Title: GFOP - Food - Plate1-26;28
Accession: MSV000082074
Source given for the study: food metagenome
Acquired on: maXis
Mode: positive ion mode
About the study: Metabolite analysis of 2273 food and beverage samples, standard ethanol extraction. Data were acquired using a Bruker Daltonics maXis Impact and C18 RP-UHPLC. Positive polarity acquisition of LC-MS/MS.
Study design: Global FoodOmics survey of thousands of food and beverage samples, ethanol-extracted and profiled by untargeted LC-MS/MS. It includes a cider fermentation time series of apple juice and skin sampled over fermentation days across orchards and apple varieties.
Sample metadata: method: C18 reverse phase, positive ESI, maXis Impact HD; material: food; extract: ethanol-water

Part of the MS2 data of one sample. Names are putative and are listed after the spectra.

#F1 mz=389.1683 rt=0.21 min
108.046	10	C6H6NO+
110.072	78	C5H8N3+
126.055	9
138.056	37	C7H8NO2+
139.059	4
150.056	48	C8H8NO2+
152.083	20	C7H10N3O+
156.077	100	C6H10N3O2+
157.080	7
162.057	9	C9H8NO2+
164.083	20	C8H10N3O+
168.067	16	C8H10NO3+
174.077	19	C7H12NO4+
180.067	44	C9H10NO3+
198.079	26
210.088	37	C9H12N3O3+
211.091	5
216.087	9	C9H14NO5+
227.115	7	C9H15N4O3+
234.096	6
259.120	7
271.120	5
289.130	6
305.125	40
306.129	6
317.125	6
335.136	30	C15H19N4O5+ loss of 3 H2O
353.146	13
#F2 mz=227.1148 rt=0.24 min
83.061	5	C4H7N2+
95.062	6
110.072	100	C5H8N3+ histidine immonium
122.072	12	C6H8N3+
142.087	37
156.078	22	C6H10N3O2+ loss of C3H5NO
164.083	7	C8H10N3O+ loss of CH5NO2
#F3 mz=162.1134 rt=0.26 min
58.068	8
60.084	9
85.029	44	C4H5O2+ loss of C3H11NO
102.092	88	C5H12NO+ loss of C2H4O2
103.040	72	C4H7O3+ loss of C3H9N
103.096	5
104.043	4
162.113	100	C7H16NO3+ (precursor)
#F4 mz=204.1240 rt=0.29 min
85.030	100	C4H5O2+
86.032	4
110.072	14
114.062	7
129.082	5
133.007	5
144.102	13	C7H14NO2+ loss of C2H4O2
156.079	6
#F5 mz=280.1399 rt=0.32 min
84.082	7	C5H10N+
87.032	6
102.092	5	C5H12NO+
110.072	22
112.040	5	C5H6NO2+
114.092	9	C6H12NO+
127.040	6	C6H7O3+
130.087	10	C6H12NO2+
143.059	8
150.093	7	C9H12NO+
153.041	10	C4H9O6+
154.087	8	C8H12NO2+
156.077	6
156.102	7	C8H14NO2+
161.069	15
164.082	6
180.102	5	C10H14NO2+
196.098	5	C10H14NO3+ loss of CH8O4
198.113	32	C10H16NO3+ loss of CH6O4
216.124	100	C10H18NO4+ loss of CH2O2 + H2O
217.126	10
234.133	5
244.119	32	C11H18NO5+ loss of 2 H2O
245.122	5
262.129	26	C11H20NO6+ loss of H2O
#F6 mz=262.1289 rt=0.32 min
84.082	5	C5H10N+
85.030	41
101.025	8	C4H5O3+
103.039	8	C4H7O3+
123.057	20
124.040	21	C6H6NO2+
124.059	18
137.047	100
138.050	12
144.102	12	C7H14NO2+
150.093	4	C9H12NO+
161.068	7
198.114	11	C10H16NO3+ loss of CH2O2 + H2O
203.055	8
215.139	6
216.123	21	C10H18NO4+ loss of CH2O2
244.118	5	C11H18NO5+ loss of H2O
262.128	19	C11H20NO6+ (precursor)
#F7 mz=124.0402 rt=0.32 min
78.035	29	C5H4N+ loss of CH2O2
80.051	100	C5H6N+ loss of CO2
81.054	6
96.046	38	C5H6NO+ loss of CO
111.033	8
124.040	25	C6H6NO2+ (precursor)
#F8 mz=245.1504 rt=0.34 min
60.084	1
70.067	10
85.030	1
100.077	11	C5H10NO+
112.076	2	C6H10NO+
113.036	2	C4H5N2O2+
114.056	20	C5H8NO2+
115.061	1
116.071	4	C5H10NO2+
140.071	16	C7H10NO2+
141.073	1
158.082	6	C7H12NO3+ loss of C4H9NO
215.142	1
245.150	100	C11H21N2O4+ (precursor)
#F9 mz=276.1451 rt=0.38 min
85.030	10
86.098	11	C5H12N+
87.032	16
88.039	9	C3H6NO2+
97.030	7	C5H5O2+
98.098	9	C6H12N+
112.041	13	C5H6NO2+
126.092	5	C7H12NO+
128.108	15	C7H14NO+
132.101	4
138.054	5
143.058	12
144.104	6	C7H14NO2+
156.066	4	C7H10NO3+
161.070	30
164.107	7	C10H14NO+
168.103	7	C9H14NO2+
170.116	5
182.118	5
210.113	7	C11H16NO3+ loss of CH6O3
212.130	35	C11H18NO3+ loss of CH2O2 + H2O
230.140	100	C11H20NO4+ loss of CH2O2
231.142	8
258.135	21	C12H20NO5+ loss of H2O
276.146	9	C12H22NO6+ (precursor)
#F10 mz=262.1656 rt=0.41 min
85.030	100	C4H5O2+
86.032	5
86.100	5
87.032	11
98.096	6	C6H12N+
99.045	5	C5H7O2+
128.109	5	C7H14NO+
131.059	20
140.108	4	C8H14NO+
144.065	6
144.102	27
145.050	20	C6H9O4+
182.119	17	C10H16NO2+ loss of C2H8O3
185.083	9	C9H13O4+ loss of C3H11NO
200.129	69	C10H18NO3+ loss of C2H6O2
204.124	8	C9H18NO4+ loss of C3H6O
218.140	5	C10H20NO4+ loss of C2H4O
228.126	12
246.135	5	C11H20NO5+ loss of CH4
262.166	35	C12H24NO5+ (precursor)
#F11 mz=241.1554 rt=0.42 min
58.068	1
70.067	1
84.082	4	C5H10N+
98.099	2
110.073	1
114.057	1
116.071	1	C5H10NO2+
126.055	1	C6H8NO2+
126.091	1	C7H12NO+
128.109	5
136.078	1
144.102	3	C7H14NO2+ loss of C5H7NO
152.107	1	C9H14NO+ loss of C3H7NO2
158.082	1	C7H12NO3+ loss of C5H9N
168.103	2	C9H14NO2+ loss of C3H7NO
196.098	11	C10H14NO3+ loss of C2H7N
197.099	1
198.115	1
213.161	2	C11H21N2O2+ loss of CO
241.156	100	C12H21N2O3+ (precursor)
#F12 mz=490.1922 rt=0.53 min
120.082	9	C8H10N+
132.082	12	C9H10N+
145.053	5
161.072	6
166.086	21	C9H12NO2+
178.086	17
198.093	6	C13H12NO+
244.099	15	C14H14NO3+
264.123	42
265.127	4
292.120	47	C15H18NO5+
293.124	15
310.057	4
310.128	100
311.132	16
472.180	8
#F13 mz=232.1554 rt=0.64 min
84.082	5	C5H10N+
85.030	100	C4H5O2+
91.054	11	C7H7+
105.071	16	C8H9+
107.086	7	C8H11+
110.072	5
115.055	7	C9H7+
117.070	10	C9H9+
119.086	13	C9H11+
131.088	12
143.086	5	C11H11+ loss of H11NO4
144.103	18	C7H14NO2+ loss of C4H8O2
145.102	19
159.113	5
161.135	9
172.128	6
173.082	14	C8H13O4+ loss of C3H9N
187.148	20
232.153	12	C11H22NO4+ (precursor)
#F14 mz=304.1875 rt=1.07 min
74.062	17
84.046	4	C4H6NO+
86.097	8	C5H12N+
100.077	6	C5H10NO+
101.072	19	C4H9N2O+
132.102	29	C6H14NO2+
145.098	100	C6H13N2O2+
157.135	6	C8H17N2O+
173.091	11
203.140	10	C9H19N2O3+
#F15 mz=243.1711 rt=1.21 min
95.061	7	C5H7N2+
108.069	17	C6H8N2+•
122.085	5
136.101	6
139.124	7	C8H15N2+
151.124	50	C9H15N2+ loss of C3H8O3
152.131	33
153.138	5
165.139	100	C10H17N2+ loss of C2H6O3
166.142	14
179.155	22	C11H19N2+ loss of CH2O2 + H2O
181.134	7	C10H17N2O+ loss of C2H6O2
195.151	21
207.151	27	C12H19N2O+ loss of 2 H2O
225.161	24	C12H21N2O2+ loss of H2O
243.172	44	C12H23N2O3+ (precursor)
#F16 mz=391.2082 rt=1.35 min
116.073	13
140.071	5	C7H10NO2+
150.091	14	C9H12NO+
156.069	5
164.106	12
168.102	6
180.102	6	C10H14NO2+
182.119	6	C10H16NO2+
198.113	13
210.115	6	C11H16NO3+
212.128	20
216.123	37	C10H18NO4+
229.156	9	C11H21N2O3+
230.139	100	C11H20NO4+
231.143	23
231.172	6	C11H23N2O3+
307.168	34	C16H23N2O4+ loss of CH8O4
308.170	9
309.182	17	C16H25N2O4+ loss of CH6O4
339.192	5
355.186	29
356.190	5
357.198	8
#F17 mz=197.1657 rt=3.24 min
95.062	10
96.069	9
140.094	12
151.124	8	C9H15N2+ loss of C2H6O
153.139	100	C9H17N2+ loss of C2H4O
154.141	9
174.969	4
179.156	9	C11H19N2+ loss of H2O
197.166	72	C11H21N2O+ (precursor)
#F18 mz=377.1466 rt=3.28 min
172.088	17	C10H10N3+
200.081	6
216.077	12
243.088	100
244.092	14
359.133	5
377.147	30	C17H21N4O6+ (precursor)
#F19 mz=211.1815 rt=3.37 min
95.061	10	C5H7N2+
97.078	7
110.085	19
111.089	4
123.095	9
141.104	6	C7H13N2O+ loss of C5H10
151.124	7	C9H15N2+ loss of C3H8O
152.131	4
167.155	77	C10H19N2+ loss of C2H4O
168.157	9
211.182	100	C12H23N2O+ (precursor)
#F20 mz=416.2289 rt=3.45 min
81.070	4	C6H9+
84.080	4	C5H10N+
99.045	4	C5H7O2+
102.093	7
115.041	10
123.118	24	C9H15+
145.051	31	C6H9O4+
159.067	13	C7H11O4+
162.077	4	C6H12NO4+
202.108	100	C9H16NO4+
203.111	15
216.124	45	C10H18NO4+
228.124	5	C11H18NO4+
416.228	20	C20H34NO8+ (precursor)

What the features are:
F1 (389.1683): Likely formula C15H24N4O8 ([M+H]+, ion C15H25N4O8+). Class: Peptidomimetics. (p = 0.99).
Ranked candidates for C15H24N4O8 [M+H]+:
  O=C(CCNCC(=O)C(O)C(O)C(O)CO)NC(Cc1cnc[nH]1)C(=O)O (in silico) 17%
  O=C(CCNCC1(O)OC(CO)C(O)C1O)NC(Cc1cnc[nH]1)C(=O)O (in silico) 3%
  none of these 80%
F2 (227.1148): [M+H]+, C9H14N4O3, NCCC(O)=NC(Cc1cnc[nH]1)C(=O)O, Carnosine [level 2]. Belongs to Organic acids and derivatives / Peptidomimetics.
F3 (162.1134): The ion is C7H16NO3+.
F4 (204.1240): The ion is C9H18NO4+. (p = 1.00).
Ranked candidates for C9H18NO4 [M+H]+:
  Acetylcarnitine, CC(=O)OC(CC(=O)O)C[N+](C)(C)C 30%
  none of these 70%
F5 (280.1399): Likely formula C11H21NO7 ([M+H]+, ion C11H22NO7+).
Ranked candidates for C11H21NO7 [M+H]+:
  CC(C)C(NCC(=O)C(O)C(O)C(O)CO)C(=O)O 22%
  N-(1-Deoxy-1-fructosyl)valine, CC(C)C(NCC1(O)OC(CO)C(O)C1O)C(=O)O 20%
  N-(1-deoxy-fructopyranos-1-yl)-valine betaine, CC(C)C(NCC1(O)OCC(O)C(O)C1O)C(=O)O 19%
  CC(C)C(NC(C=O)C(O)C(O)C(O)CO)C(=O)O 8%
  none of these 31%
F6 (262.1289): Lipid: CAR 4:1;O2 (C11H19NO6, [M+H]+). Co-elutes with F5, which gives this ion as a fragment: possibly formed in the source.
F7 (124.0402): The ion is C6H6NO2+. May be an in-source fragment. (p = 0.94)
F8 (245.1504): Likely formula C11H21N2O4 ([M]+, ion C11H21N2O4+). (p = 0.93).
Ranked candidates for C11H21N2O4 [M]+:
  C[N+](C)(C)C(CO)C(=O)N1CCCC1C(=O)O (in silico) 18%
  none of these 82%
F9 (276.1451): The ion is C12H22NO6+. Class: Carboxylic acids and derivatives. (p = 1.00)
F10 (262.1656): CAR 5:0;O, C12H23NO5, [M+H]+; acylcarnitine by its class-specific fragments. Only the carbons, unsaturation and extra oxygens of the chain are known.
F11 (241.1554): The ion is C12H21N2O3+.
F12 (490.1922): Likely formula C21H31NO12 ([M+H]+, ion C21H32NO12+). Class: Carboxylic acids and derivatives. (p = 0.99).
Ranked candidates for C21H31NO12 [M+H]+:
  O=C(O)C(Cc1ccccc1)NCC1(O)OCC(O)C(OC2OC(CO)C(O)C(O)C2O)C1O 24%
  O=C(O)C(Cc1ccccc1)NCC1(O)OC(CO)C(OC2OC(CO)C(O)C(O)C2O)C1O (in silico) 6%
  none of these 70%
F13 (232.1554): Fragments are those of a acylcarnitine. Mass fits CAR 4:0, C11H21NO4, as [M+H]+. Branching and the place of the chain on the backbone are not determined.
F14 (304.1875): Likely formula C13H25N3O5 ([M+H]+, ion C13H26N3O5+). Class: Polypeptides. (p = 0.96).
Ranked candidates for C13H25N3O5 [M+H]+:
  Ala-Thr-Leu, CC(C)CC(NC(=O)C(NC(=O)C(C)N)C(C)O)C(=O)O 10%
  Thr-Ala-Leu, CC(C)CC(NC(=O)C(C)NC(=O)C(N)C(C)O)C(=O)O 6%
  Ala-Thr-Ile, CCC(C)C(NC(=O)C(NC(=O)C(C)N)C(C)O)C(=O)O 4%
  none of these 80%
F15 (243.1711): Likely formula C12H22N2O3 ([M+H]+, ion C12H23N2O3+).
F16 (391.2082): Likely formula C17H30N2O8 ([M+H]+, ion C17H31N2O8+). Class: Carboxylic acids and derivatives. (p = 0.96).
Ranked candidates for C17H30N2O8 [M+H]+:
  CC(C)CC(NCC(=O)C(O)C(O)C(O)CO)C(=O)N1CCCC1C(=O)O (in silico) 12%
  CCC(C)C(NCC(=O)C(O)C(O)C(O)CO)C(=O)N1CCCC1C(=O)O (in silico) 4%
  none of these 84%
F17 (197.1657): The ion is C11H21N2O+. Class: Azoles. (p = 0.99)
F18 (377.1466): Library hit: Riboflavin; C17H20N4O6; [M+H]+; Cc1cc2nc3c(=O)[nH]c(=O)nc-3n(CC(O)C(O)C(O)CO)c2cc1C.
F19 (211.1815): The ion is C12H23N2O+. (p = 0.98)
F20 (416.2289): Likely formula C20H33NO8 ([M+H]+, ion C20H34NO8+).
